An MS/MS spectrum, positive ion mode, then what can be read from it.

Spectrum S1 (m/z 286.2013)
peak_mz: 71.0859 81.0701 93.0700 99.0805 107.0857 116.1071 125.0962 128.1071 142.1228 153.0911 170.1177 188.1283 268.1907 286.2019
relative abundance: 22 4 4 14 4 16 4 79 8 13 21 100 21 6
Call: Ion formula C15H28NO4+; adduct and structure open. Eluted at 4.3 min.
Assigned peaks: 286.2019 C15H28NO4+ precursor; 268.1907 C15H26NO3+ (loss of H2O); 188.1283 C9H18NO3+ (loss of C6H10O); 170.1177 C9H16NO2+; 153.0911 C9H13O2+; 142.1228 C8H16NO+; 128.1071 C7H14NO+; 116.1071 C6H14NO+; 99.0805 C6H11O+; 93.0700 C7H9+; 71.0859 C5H11+

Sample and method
Organism or sample type: Homo sapiens
Acquired on: Q Exactive
Study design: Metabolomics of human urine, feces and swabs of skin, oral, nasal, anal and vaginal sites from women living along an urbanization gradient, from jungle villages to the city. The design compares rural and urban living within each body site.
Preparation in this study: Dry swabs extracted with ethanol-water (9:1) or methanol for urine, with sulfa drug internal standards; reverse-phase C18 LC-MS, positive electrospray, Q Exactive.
This injection: clinical group: healthy; material: vagina; extract: ethanol-water (9:1); method: C18 positive ESI, Q Exactive
Dataset: Amerindians UrbanizationGradient
Tags: feces, urine, skin, urban
